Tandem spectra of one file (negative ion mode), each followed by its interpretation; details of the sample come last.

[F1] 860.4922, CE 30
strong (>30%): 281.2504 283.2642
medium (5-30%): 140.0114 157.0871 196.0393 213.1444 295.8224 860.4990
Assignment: No confident match or formula. Eluted at 3.9 min.

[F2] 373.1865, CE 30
strong (>30%): 59.0138 [C2H3O2-]
medium (5-30%): 57.0345 [C3H5O-] 87.0088 [C3H3O3-] 113.0609 [C6H9O2-] 142.9288 143.0720 [C7H11O3-] 205.1893 221.7906 227.8914 233.7518 291.2343 294.0330
Assignment: The ion is C18H29O8-. Eluted at 4.1 min.

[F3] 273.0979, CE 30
strong (>30%): 59.0138 [C2H3O2-] 87.0086 [C3H3O3-] 213.0761 [C10H13O5- (C2H4O2 lost)] 273.0973 [C12H17O7- precursor]
medium (5-30%): 113.0624 169.0880 [C9H13O3-] 241.8137
Assignment: The ion is C12H17O7-. Eluted at 4.0 min.

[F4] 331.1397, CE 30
strong (>30%): 59.0138 [C2H3O2-]
medium (5-30%): 87.0089 [C3H3O3-] 221.1873 271.1194 [C13H19O6- (C2H4O2 lost)]
Assignment: The ion is C15H23O8-. Eluted at 4.1 min.

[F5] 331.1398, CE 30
strong (>30%): 59.0138 [C2H3O2-]
medium (5-30%): 57.0346 [C3H5O-] 87.0087 [C3H3O3-] 271.1185 [C13H19O6- (C2H4O2 lost)]
Assignment: The ion is C15H23O8-. Eluted at 4.0 min.

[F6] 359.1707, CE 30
strong (>30%): 59.0137 [C2H3O2-]
medium (5-30%): 57.0347 [C3H5O-] 97.0660 [C6H9O-] 345.2353
Assignment: The ion is C17H27O8-. Eluted at 4.1 min.

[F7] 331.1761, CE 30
strong (>30%): 59.0138 [C2H3O2-]
medium (5-30%): 71.0500 [C4H7O-] 87.0086 [C3H3O3-] 90.1262 96.1044 102.9247 271.1197 331.1774 [C16H27O7- precursor]
Assignment: The ion is C16H27O7-. Eluted at 4.0 min.

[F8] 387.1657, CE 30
strong (>30%): 59.0139 [C2H3O2-]
medium (5-30%): 87.0086 [C3H3O3-] 305.2404
Assignment: The ion is C18H27O9-. Eluted at 4.0 min.

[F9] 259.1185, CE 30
strong (>30%): 59.0138 [C2H3O2-] 87.0088 [C3H3O3-] 259.1195 [C12H19O6- precursor]
medium (5-30%): 57.0347 [C3H5O-] 73.0297 [C3H5O2-] 87.9973 99.0453 [C5H7O2-] 113.0607 [C6H9O2-]
Assignment: The ion is C12H19O6-. Eluted at 4.0 min.

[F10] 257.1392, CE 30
strong (>30%): 57.0346 [C3H5O-] 59.0138 [C2H3O2-] 87.0094 [C3H3O3-] 153.0920 [C9H13O2-] 244.2809 257.1402 [C13H21O5- precursor]
Assignment: The ion is C13H21O5-. Eluted at 4.0 min.

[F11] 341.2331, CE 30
strong (>30%): 59.0138 [C2H3O2-] 75.0087 [C2H3O3-] 281.2483 341.2313 [C19H33O5- precursor]
medium (5-30%): 73.0874
Assignment: The ion is C19H33O5-. Eluted at 3.9 min.

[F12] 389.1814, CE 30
strong (>30%): 59.0138 [C2H3O2-]
medium (5-30%): 57.0346 [C3H5O-] 87.0086 [C3H3O3-]
weak (<5%): 99.0454 [C5H7O2-] 137.0097 [C3H5O6-] 200.9800
Assignment: The ion is C18H29O9-. Eluted at 4.0 min.

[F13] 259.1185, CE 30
strong (>30%): 59.0139 [C2H3O2-] 87.0087 [C3H3O3-] 259.1194 [C12H19O6- precursor]
medium (5-30%): 54.9010 57.0348 [C3H5O-] 99.0457 [C5H7O2-] 111.0817 [C7H11O-] 119.9712 143.0706 [C7H11O3-] 232.9594
Assignment: The ion is C12H19O6-. Eluted at 4.1 min.

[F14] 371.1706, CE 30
strong (>30%): 59.0139 [C2H3O2-] 143.0717 [C7H11O3-] 353.2718
medium (5-30%): 177.0526
Assignment: The ion is C18H27O8-. Eluted at 3.9 min.

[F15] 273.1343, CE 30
strong (>30%): 57.0347 [C3H5O-] 59.0139 [C2H3O2-] 87.0088 [C3H3O3-] 213.0767 [C10H13O5- (C3H8O lost)] 273.1349 [C13H21O6- precursor]
medium (5-30%): 169.0885 255.1243 [C13H19O5- (H2O lost)]
Assignment: The ion is C13H21O6-. Eluted at 4.0 min.

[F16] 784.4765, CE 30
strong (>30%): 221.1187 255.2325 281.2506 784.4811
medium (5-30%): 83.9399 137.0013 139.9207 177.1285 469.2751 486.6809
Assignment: Unassigned. Eluted at 4.0 min.

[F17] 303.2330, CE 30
strong (>30%): 303.2331 [C20H31O2- precursor]
weak (<5%): 59.0139 [C2H3O2-] 205.1966 [C15H25- (C5H6O2 lost)] 259.2435 [C19H31- (CO2 lost)] 285.2222 [C20H29O- (H2O lost)]
Assignment: Likely formula C20H32O2 ([M-H]-, ion C20H31O2-). Likely class: Fatty Acyls. Eluted at 4.0 min.

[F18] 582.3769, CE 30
strong (>30%): 283.2650 [C18H35O2-] 293.0707
medium (5-30%): 61.9882 73.9589 101.0248 [C4H5O3-] 180.8804 225.0074 480.3098 [C23H47NO7P-] 508.3402 [C25H51NO7P- (C3H6O2 lost)]
Assignment: The ion is C28H57NO9P-. Likely class: Glycerophospholipids. Eluted at 4.1 min.

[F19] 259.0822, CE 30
strong (>30%): 59.0139 [C2H3O2-] 87.0087 [C3H3O3-]
medium (5-30%): 57.0345 [C3H5O-] 97.0311 125.9805 139.1387 222.0391
Assignment: The ion is C11H15O7-. Eluted at 4.0 min.

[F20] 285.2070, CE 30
strong (>30%): 59.0139 [C2H3O2-] 285.2059 [C16H29O4- precursor]
medium (5-30%): 87.0089 [C3H3O3-] 123.0168 267.1968 [C16H27O3- (H2O lost)]
Assignment: The ion is C16H29O4-. Eluted at 4.1 min.

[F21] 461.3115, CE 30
strong (>30%): 59.0138 [C2H3O2-] 255.2331 [C16H31O2-]
medium (5-30%): 97.0662 [C6H9O-] 113.0608 [C6H9O2-] 125.0939 163.0611 [C6H11O5-] 240.2456
Assignment: The ion is C24H45O8-. Another ion of the same compound would help confirm this. Eluted at 4.1 min.

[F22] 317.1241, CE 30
strong (>30%): 59.0138 [C2H3O2-] 87.0089 [C3H3O3-] 99.0452 [C5H7O2-]
medium (5-30%): 57.0345 [C3H5O-] 143.0716 [C7H11O3-]
Assignment: The ion is C14H21O8-. Eluted at 4.1 min.

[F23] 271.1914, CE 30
strong (>30%): 59.0139 [C2H3O2-] 87.0087 [C3H3O3-] 271.1920 [C15H27O4- precursor]
Assignment: The ion is C15H27O4-. Eluted at 3.9 min.

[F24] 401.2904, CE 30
strong (>30%): 59.0138 [C2H3O2-]
medium (5-30%): 60.0175 170.1213 289.0973
Assignment: The ion is C22H41O6-. Eluted at 4.0 min.

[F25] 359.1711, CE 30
strong (>30%): 59.0138 [C2H3O2-]
medium (5-30%): 87.0090 [C3H3O3-] 89.1261 99.0455 [C5H7O2-]
Assignment: The ion is C17H27O8-. Eluted at 4.0 min.

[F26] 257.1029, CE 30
strong (>30%): 59.0142 [C2H3O2-] 87.0087 [C3H3O3-] 153.0927 [C9H13O2-] 155.0714 [C8H11O3-] 180.0882 213.1128 [C11H17O4- (CO2 lost)] 257.1042 [C12H17O6- precursor]
Assignment: The ion is C12H17O6-. Eluted at 4.1 min.

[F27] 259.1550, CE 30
strong (>30%): 59.0140 [C2H3O2-] 87.0088 [C3H3O3-] 259.1555 [C13H23O5- precursor]
medium (5-30%): 57.0345 [C3H5O-] 59.0107 73.0296 [C3H5O2-] 84.9219 99.0453 [C5H7O2-] 111.0822 [C7H11O-] 143.0718 [C7H11O3-]
Assignment: The ion is C13H23O5-. Eluted at 4.0 min.

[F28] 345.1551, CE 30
strong (>30%): 57.0348 [C3H5O-] 59.0137 [C2H3O2-] 345.1575 [C16H25O8- precursor]
medium (5-30%): 113.0602 [C6H9O2-]
Assignment: The ion is C16H25O8-. Eluted at 4.0 min.

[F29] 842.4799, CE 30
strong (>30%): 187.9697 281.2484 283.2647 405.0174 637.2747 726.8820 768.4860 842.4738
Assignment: No annotation. Eluted at 4.1 min.

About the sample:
Organism or sample type: Caenorhabditis elegans
Instrument: Thermo Orbitrap ID-X Tribrid
Preparation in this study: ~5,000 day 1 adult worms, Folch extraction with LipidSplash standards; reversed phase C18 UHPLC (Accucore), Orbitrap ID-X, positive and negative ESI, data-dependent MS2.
Run details: material: whole worms (day 1 adults); medium: NGM plates with OP50, 51 mM NaCl; genotype: osm-8(dr170) ptr-23(dr180) double mutant; time: day 1 adult; method: negative mode lipidomics, C18
Project: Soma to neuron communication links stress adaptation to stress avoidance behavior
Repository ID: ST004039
